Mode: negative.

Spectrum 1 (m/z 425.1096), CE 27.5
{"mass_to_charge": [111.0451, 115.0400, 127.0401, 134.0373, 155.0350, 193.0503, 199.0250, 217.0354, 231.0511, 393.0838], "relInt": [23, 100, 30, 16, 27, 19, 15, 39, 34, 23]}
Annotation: Ion C19H21O11-, likely [M-H]- of C19H22O11; structure open. Confidence 1.00.
Annotated peaks: 111.0451 C6H7O2-; 115.0400 C5H7O3-; 127.0401 C6H7O3-; 134.0373 C8H6O2-•; 155.0350 C7H7O4-; 193.0503 C10H9O4-; 199.0250 C8H7O6-; 217.0354 C8H9O7-; 231.0511 C9H11O7- (C10H10O4 lost); 393.0838 C18H17O10- (CH4O lost)

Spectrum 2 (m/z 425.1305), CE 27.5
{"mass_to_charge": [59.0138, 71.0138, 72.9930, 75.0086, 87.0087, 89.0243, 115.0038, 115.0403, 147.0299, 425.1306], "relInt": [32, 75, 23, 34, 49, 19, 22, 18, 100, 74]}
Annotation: Ion formula C16H25O13-; adduct and structure open. Confidence 0.94.
Annotated peaks: 59.0138 C2H3O2-; 71.0138 C3H3O2-; 72.9930 C2HO3-; 75.0086 C2H3O3-; 87.0087 C3H3O3-; 89.0243 C3H5O3-; 115.0038 C4H3O4-; 115.0403 C5H7O3-; 147.0299 C5H7O5-; 425.1306 C16H25O13- precursor

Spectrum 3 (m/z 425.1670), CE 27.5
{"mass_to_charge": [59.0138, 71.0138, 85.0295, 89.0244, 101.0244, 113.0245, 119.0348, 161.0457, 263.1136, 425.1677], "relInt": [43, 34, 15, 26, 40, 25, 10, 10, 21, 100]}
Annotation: Ion formula C17H29O12-; adduct and structure open. Confidence 0.98.
Annotated peaks: 59.0138 C2H3O2-; 71.0138 C3H3O2-; 85.0295 C4H5O2-; 89.0244 C3H5O3-; 101.0244 C4H5O3-; 113.0245 C5H5O3-; 119.0348 C4H7O4-; 161.0457 C6H9O5-; 263.1136 C11H19O7- (C6H10O5 lost); 425.1677 C17H29O12- precursor

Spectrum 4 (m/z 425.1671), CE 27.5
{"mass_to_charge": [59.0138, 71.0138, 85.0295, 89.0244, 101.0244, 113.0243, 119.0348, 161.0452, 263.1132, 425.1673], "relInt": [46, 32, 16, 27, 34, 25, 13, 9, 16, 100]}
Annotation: Ion formula C17H29O12-; adduct and structure open. Confidence 0.98.
Annotated peaks: 59.0138 C2H3O2-; 71.0138 C3H3O2-; 85.0295 C4H5O2-; 89.0244 C3H5O3-; 101.0244 C4H5O3-; 113.0243 C5H5O3-; 119.0348 C4H7O4-; 161.0452 C6H9O5-; 263.1132 C11H19O7- (C6H10O5 lost); 425.1673 C17H29O12- precursor

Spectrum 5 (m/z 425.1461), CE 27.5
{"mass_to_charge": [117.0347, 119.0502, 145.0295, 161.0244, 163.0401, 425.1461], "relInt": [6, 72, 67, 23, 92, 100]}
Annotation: Ion C20H25O10-, likely [M-H]- of C20H26O10; structure open. Confidence 0.96.
Annotated peaks: 117.0347 C8H5O-; 119.0502 C8H7O-; 145.0295 C9H5O2-; 161.0244 C9H5O3-; 163.0401 C9H7O3-; 425.1461 C20H25O10- precursor

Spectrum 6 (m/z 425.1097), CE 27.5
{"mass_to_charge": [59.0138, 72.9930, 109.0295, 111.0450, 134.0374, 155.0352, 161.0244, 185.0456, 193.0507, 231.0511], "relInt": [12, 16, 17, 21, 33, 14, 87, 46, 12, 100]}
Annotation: Ion C19H21O11-, likely [M-H]- of C19H22O11; structure open. Confidence 0.97.
Annotated peaks: 59.0138 C2H3O2-; 72.9930 C2HO3-; 109.0295 C6H5O2-; 111.0450 C6H7O2-; 134.0374 C8H6O2-•; 155.0352 C7H7O4-; 161.0244 C9H5O3-; 185.0456 C8H9O5-; 193.0507 C10H9O4-; 231.0511 C9H11O7- (C10H10O4 lost)

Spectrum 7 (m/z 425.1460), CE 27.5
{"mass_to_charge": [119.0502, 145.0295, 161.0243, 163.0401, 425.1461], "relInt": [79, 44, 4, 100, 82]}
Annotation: Ion C20H25O10-, likely [M-H]- of C20H26O10; structure open. Confidence 0.95.
Annotated peaks: 119.0502 C8H7O-; 145.0295 C9H5O2-; 161.0243 C9H5O3-; 163.0401 C9H7O3-; 425.1461 C20H25O10- precursor

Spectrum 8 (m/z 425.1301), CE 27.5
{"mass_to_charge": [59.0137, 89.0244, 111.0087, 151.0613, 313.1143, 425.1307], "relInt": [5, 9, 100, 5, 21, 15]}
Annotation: Best ion formula, uncertain: C16H25O13-. Confidence 0.87.
Annotated peaks: 59.0137 C2H3O2-; 89.0244 C3H5O3-; 111.0087 C5H3O3-; 151.0613 C5H11O5-; 313.1143 C11H21O10- (C5H4O3 lost); 425.1307 C16H25O13- precursor

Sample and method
Organism listed for the study: Coptis chinensis
MS platform: Q Exactive
Data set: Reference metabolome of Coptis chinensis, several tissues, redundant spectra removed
